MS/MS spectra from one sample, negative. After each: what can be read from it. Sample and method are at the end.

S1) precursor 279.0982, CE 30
79.957, int 8; 80.965, int 28; 98.025, int 8 C4H4NO2-; 109.017, int 17 C5H3NO2-•; 113.035, int 41 C4H5N2O2-; 124.007, int 26; 126.043, int 57 C5H6N2O2-•; 147.045, int 15 C9H7O2- (piece *C(Cc1ccccc1)C(=O)O); 148.077, int 15 C9H10NO-; 164.071, int 100 C9H10NO2- (piece *NC(Cc1ccccc1)C(=O)O); 174.056, int 6 C10H8NO2-; 175.087, int 43 C10H11N2O-; 180.066, int 7; 188.035, int 6; 197.082, int 6; 199.087, int 20 C12H11N2O- (loss of CH4O4); 200.071, int 43 C12H10NO2- (loss of CH5NO3); 217.098, int 99 C12H13N2O2- (loss of CH2O3); 241.107, int 9; 244.061, int 29 C13H10NO4- (loss of H2O + NH3); 261.088, int 68 C13H13N2O4- (loss of H2O); 279.101, int 61 C13H15N2O5- precursor
Call: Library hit: Asp-Phe; C13H16N2O5; [M-H]-; NC(CC(=O)O)C(=O)NC(Cc1ccccc1)C(=O)O. Belongs to Organic acids and derivatives / Carboxylic acids and derivatives. Retention 3.2 min.

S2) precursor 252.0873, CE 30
88.040, int 94 C3H6NO2-; 102.056, int 4 C4H8NO2-; 107.050, int 10 C7H7O- (piece *Cc1ccc(O)cc1); 119.050, int 17 C8H7O-; 134.061, int 4 C8H8NO-; 136.076, int 10 C8H10NO-; 146.046, int 24 C5H8NO4- (piece *C(N=C(O)C(C)O)C(=O)O); 163.040, int 8 C9H7O3- (piece *C(Cc1ccc(O)cc1)C(=O)O); 180.066, int 9 C9H10NO3- (loss of C3H4O2); 208.098, int 35 C11H14NO3- (loss of CO2); 252.087, int 100 C12H14NO5- precursor
Call: Putatively N-Lactoyl-tyrosine (N-Lac-Tyr) (C12H15NO5, [M-H]-): CC(O)C(O)=NC(Cc1ccc(O)cc1)C(=O)O. Belongs to Carboxylic acids and derivatives. Retention 3.3 min.

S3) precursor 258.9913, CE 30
74.025, int 3; 128.035, int 37; 130.087, int 19; 167.083, int 7; 179.035, int 100 C9H7O4- (loss of SO3); 197.129, int 6; 215.085, int 3; 223.108, int 4; 241.119, int 10; 258.991, int 41 C9H7O7S- precursor
Call: Likely formula C9H8O7S ([M-H]-, ion C9H7O7S-). (p = 0.99). Retention 3.3 min.
Structure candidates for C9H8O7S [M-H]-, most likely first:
  2-hydroxy-3-(4-sulfooxyphenyl)prop-2-enoic acid, O=C(O)C(O)=Cc1ccc(OS(=O)(=O)O)cc1 (7%)
  caffeic acid 3-sulfate, O=C(O)C=Cc1ccc(O)c(OS(=O)(=O)O)c1 (6%)
  Caffeic acid 4-O-sulfate, O=C(O)C=Cc1ccc(OS(=O)(=O)O)c(O)c1 (5%)
  none of these (82%)

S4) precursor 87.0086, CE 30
41.003, int 2 C2HO- (loss of CH2O2); 43.019, int 6 C2H3O- (loss of CO2); 59.014, int 1 C2H3O2- (loss of CO); 87.009, int 100 C3H3O3- precursor
Call: The ion is C3H3O3-. Possibly formed in the source. (p = 1.00). Retention 3.3 min.

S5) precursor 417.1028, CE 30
75.009, int 24 C2H3O3-; 80.965, int 11; 85.029, int 21 C4H5O2-; 99.009, int 15 C4H3O3-; 113.024, int 41 C5H5O3-; 114.028, int 16; 153.019, int 10 C7H5O4-; 167.035, int 100 C8H7O4-; 168.038, int 72; 172.061, int 12; 201.100, int 11; 228.059, int 9; 241.070, int 10; 242.075, int 12; 245.088, int 18; 249.061, int 85 C9H13O8-; 250.064, int 77; 267.071, int 42 C9H15O9-; 268.075, int 34; 358.087, int 10; 374.147, int 22; 400.097, int 16
Call: Likely formula C17H22O12 ([M-H]-, ion C17H21O12-). (p = 0.98). Retention 3.3 min.

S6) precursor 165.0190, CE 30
121.029, int 100 C7H5O2- (loss of CO2); 147.045, int 6; 165.019, int 18 C8H5O4- precursor
Call: Likely formula C8H6O4 ([M-H]-, ion C8H5O4-). (p = 0.99). Retention 3.3 min.
Structure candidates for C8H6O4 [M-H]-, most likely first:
  Terephthalic acid, O=C(O)c1ccc(C(=O)O)cc1 (36%)
  none of these (64%)

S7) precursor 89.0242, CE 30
41.003, int 2 C2HO- (loss of CH4O2); 43.019, int 13 C2H3O- (loss of CH2O2); 59.014, int 3 C2H3O2- (loss of CH2O); 60.993, int 1 CHO3- (loss of C2H4); 71.014, int 1 C3H3O2- (loss of H2O); 89.024, int 100 C3H5O3- precursor
Call: The ion is C3H5O3-. Possibly formed in the source. (p = 1.00). Retention 3.4 min.

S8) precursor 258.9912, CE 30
74.025, int 14; 116.035, int 3; 128.035, int 42; 130.087, int 22; 135.046, int 5 C8H7O2-; 167.083, int 4; 179.035, int 100 C9H7O4- (loss of SO3); 197.129, int 5; 215.085, int 5; 215.128, int 10; 223.109, int 6; 241.119, int 8; 258.991, int 14 C9H7O7S- precursor
Call: Likely formula C9H8O7S ([M-H]-, ion C9H7O7S-). (p = 0.98). Retention 3.4 min.
Structure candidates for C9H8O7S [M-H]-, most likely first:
  2-hydroxy-3-(4-sulfooxyphenyl)prop-2-enoic acid, O=C(O)C(O)=Cc1ccc(OS(=O)(=O)O)cc1 (7%)
  caffeic acid 3-sulfate, O=C(O)C=Cc1ccc(O)c(OS(=O)(=O)O)c1 (6%)
  Caffeic acid 4-O-sulfate, O=C(O)C=Cc1ccc(OS(=O)(=O)O)c(O)c1 (5%)
  none of these (82%)

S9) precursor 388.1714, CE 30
59.014, int 5 C2H3O2-; 80.965, int 5; 89.024, int 6 C3H5O3-; 128.035, int 100 C5H6NO3-; 130.087, int 17 C6H12NO2-; 155.069, int 4; 197.130, int 4 C10H17N2O2-; 209.118, int 13 C12H17O3-; 212.973, int 5; 239.066, int 8 C10H11N2O5-; 241.119, int 39 C11H17N2O4-; 250.978, int 6; 259.128, int 20; 262.164, int 9; 267.100, int 4; 306.145, int 7 C15H20N3O4- (loss of CH6O4); 352.146, int 4; 361.210, int 5; 370.160, int 8 C16H24N3O7- (loss of H2O); 388.170, int 8 C16H26N3O8- precursor
Call: The ion is C16H26N3O8-. Likely class: Carboxylic acids and derivatives. (p = 1.00). Retention 3.3 min.

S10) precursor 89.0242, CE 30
41.003, int 2 C2HO- (loss of CH4O2); 43.019, int 13 C2H3O- (loss of CH2O2); 59.014, int 2 C2H3O2- (loss of CH2O); 60.993, int 1 CHO3- (loss of C2H4); 71.014, int 1 C3H3O2- (loss of H2O); 87.009, int 1; 89.024, int 100 C3H5O3- precursor
Call: The ion is C3H5O3-. Possibly formed in the source. (p = 1.00). Retention 3.3 min.

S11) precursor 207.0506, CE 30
59.014, int 17 C2H3O2-; 73.029, int 36 C3H5O2-; 79.957, int 10; 80.965, int 9; 85.029, int 3; 89.024, int 4 C3H5O3-; 101.024, int 4; 101.941, int 19; 117.936, int 14; 118.993, int 4; 131.035, int 4; 133.050, int 13 C5H9O4- (loss of C2H2O3); 145.930, int 14; 161.045, int 100 C6H9O5- (loss of CH2O2); 162.982, int 19; 179.936, int 3
Call: The ion is C7H11O7-. (p = 1.00). Retention 3.3 min.

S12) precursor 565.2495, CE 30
71.014, int 6; 80.965, int 3; 89.024, int 7 C3H5O3-; 101.024, int 8 C4H5O3-; 113.024, int 8 C5H5O3-; 120.960, int 4; 149.046, int 4 C5H9O5-; 159.030, int 4 C6H7O5-; 161.045, int 22 C6H9O5-; 191.056, int 4 C7H11O6-; 225.149, int 8 C13H21O3-; 387.201, int 20 C19H31O8-; 519.243, int 100 C24H39O12- (loss of CH2O2); 520.243, int 4
Call: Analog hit: 2-Cyclohexen-1-one, 3,5,5-trimethyl-4-[3-[(6-O-beta-D-xylopyranosyl-beta-D-glucopyranosyl)oxy]butyl]- | CC1=C(CCC(C)OC2OC(COC3OCC(O)C(O)C3O)C(O)C(O)C2O)C(C)(C)CC(=O)C1 | [M+HCOO]- | delta +15.9949 | +O. 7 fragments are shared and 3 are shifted. That gives C24H40O12 ([M+HCOO]-). Most simply an extra oxygen (hydroxylated or oxidized form), position undetermined. Treat the relationship as a lead only. Retention 3.3 min.

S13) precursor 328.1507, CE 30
73.041, int 11 C2H5N2O-; 79.958, int 5; 80.965, int 7; 87.044, int 4; 104.035, int 5 C3H6NO3-; 109.017, int 7; 120.012, int 4; 130.087, int 19 C6H12NO2-; 155.046, int 40 C6H7N2O3-; 166.087, int 14 C9H12NO2-; 167.034, int 6 C8H7O4-; 170.058, int 5 C6H8N3O3-; 210.077, int 100 C10H12NO4-; 223.109, int 8 C11H15N2O3-; 247.891, int 5; 266.150, int 10 C13H20N3O3- (loss of CH2O3); 284.125, int 35 C12H18N3O5- (loss of C2H4O); 284.161, int 7 C13H22N3O4- (loss of CO2); 298.140, int 18 C13H20N3O5- (loss of CH2O); 310.141, int 6 C14H20N3O5- (loss of H2O); 320.704, int 4; 328.150, int 9 C14H22N3O6- precursor
Call: Tentative composition C14H22N3O6-. Another ion of the same compound would help confirm this. (p = 0.72). Retention 3.4 min.

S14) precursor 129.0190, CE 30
44.998, int 11 CHO2- (loss of C4H4O2); 73.029, int 3; 85.029, int 100 C4H5O2- (loss of CO2); 88.040, int 4; 101.024, int 13 C4H5O3- (loss of CO); 129.019, int 56 C5H5O4- precursor
Call: Likely formula C5H6O4 ([M-H]-, ion C5H5O4-). (p = 0.97). Retention 3.4 min.
Structure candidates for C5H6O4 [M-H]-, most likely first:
  Citraconic acid, CC(=CC(=O)O)C(=O)O (34%)
  2-methyl-3,4-dioxobutanoic acid, CC(C(=O)O)C(=O)C=O (7%)
  O=C1CCC(C(=O)O)O1 (4%)
  2,5-dioxopentanoic acid, O=CCCC(=O)C(=O)O (4%)
  none of these (51%)

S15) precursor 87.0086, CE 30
41.003, int 2 C2HO- (loss of CH2O2); 43.019, int 5 C2H3O- (loss of CO2); 59.014, int 1 C2H3O2- (loss of CO); 87.009, int 100 C3H3O3- precursor
Call: The ion is C3H3O3-. (p = 1.00). Retention 3.3 min.

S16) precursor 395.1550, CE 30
57.034, int 59 C3H5O-; 59.014, int 57 C2H3O2-; 71.014, int 4; 80.965, int 16; 99.045, int 68 C5H7O2-; 101.024, int 26 C4H5O3-; 113.024, int 4 C5H5O3-; 125.024, int 22 C6H5O3-; 161.045, int 24 C6H9O5-; 218.104, int 3; 251.113, int 100 C10H19O7-; 293.124, int 3; 315.070, int 4; 377.018, int 22
Call: The ion is C16H27O11-. (p = 1.00). Retention 3.3 min.

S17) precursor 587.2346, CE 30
121.151, int 3; 127.051, int 10 C5H7N2O2-; 128.035, int 100 C5H6NO3-; 129.039, int 11; 164.071, int 27 C9H10NO2-; 165.075, int 7; 257.093, int 12 C14H13N2O3-; 258.096, int 9; 275.104, int 28 C14H15N2O4-; 276.106, int 18 C9H16N4O6-•; 293.116, int 35 C17H15N3O2-•; 294.119, int 21 C11H20NO8-; 300.120, int 3; 330.830, int 3; 573.763, int 3
Call: The ion is C28H35N4O10-. Likely class: Carboxylic acids and derivatives. (p = 0.99). Retention 3.3 min.
Structure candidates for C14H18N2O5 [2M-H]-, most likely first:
  Glutamylphenylalanine, NC(CCC(=O)NC(Cc1ccccc1)C(=O)O)C(=O)O (30%)
  none of these (70%)

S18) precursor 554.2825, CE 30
115.051, int 5 C4H7N2O2-; 155.046, int 7 C6H7N2O3-; 197.045, int 5 C9H9O5-; 211.108, int 21 C10H15N2O3-; 254.114, int 5 C11H16N3O4-; 380.230, int 4 C18H30N5O4-; 422.240, int 25 C20H32N5O5-; 466.229, int 100 C21H32N5O7- (loss of C4H8O2); 467.233, int 3; 492.245, int 4; 510.256, int 59 C23H36N5O8- (loss of C2H4O); 554.288, int 15 C25H40N5O9- precursor
Call: Likely formula C25H41N5O9 ([M-H]-, ion C25H40N5O9-). Likely class: Polypeptides. (p = 0.98). Retention 3.4 min.
Structure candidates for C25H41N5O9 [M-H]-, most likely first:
  CC(=O)NC(C(=O)NC(C(=O)NC(C(=O)N1CCCC1C(=O)N1CCCC1C(=O)O)C(C)C)C(C)O)C(C)O (in silico) (20%)
  none of these (80%)

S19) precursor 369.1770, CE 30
96.009, int 100 C4H2NO2-; 114.056, int 45 C5H8NO2-; 152.071, int 15 C8H10NO2-; 157.098, int 83 C7H13N2O2-; 211.072, int 4; 254.114, int 67 C11H16N3O4-; 369.172, int 6
Call: The ion is C16H25N4O6-. (p = 1.00). Retention 3.3 min.

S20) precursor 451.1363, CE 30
59.014, int 9 C2H3O2-; 61.988, int 10; 70.089, int 9; 71.014, int 14 C3H3O2-; 80.965, int 20; 86.874, int 8; 101.025, int 12 C4H5O3-; 106.010, int 10; 113.025, int 9 C5H5O3-; 115.003, int 17 C4H3O4-; 132.030, int 57 C4H6NO4-; 151.040, int 19 C8H7O3-; 173.072, int 83 C10H9N2O-; 179.034, int 11 C9H7O4-; 269.082, int 25 C16H13O4-; 292.119, int 42 C15H18NO5-; 335.125, int 59 C16H19N2O6-; 336.108, int 25 C16H18NO7-; 405.264, int 44; 407.142, int 14; 433.125, int 14 C20H21N2O9- (loss of H2O); 451.134, int 100 C20H23N2O10- precursor
Call: The ion is C20H23N2O10-. (p = 0.99). Retention 3.3 min.

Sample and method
Source: Mus musculus
Instrument: Thermo Orbitrap Exploris 120
Extract: 80% methanol-water
Material: ileal contents
Treatment: sodium fluoride (gavage)
Strain: C57BL/6J
Time: 8 weeks
Dose: 12 mg/kg
Project: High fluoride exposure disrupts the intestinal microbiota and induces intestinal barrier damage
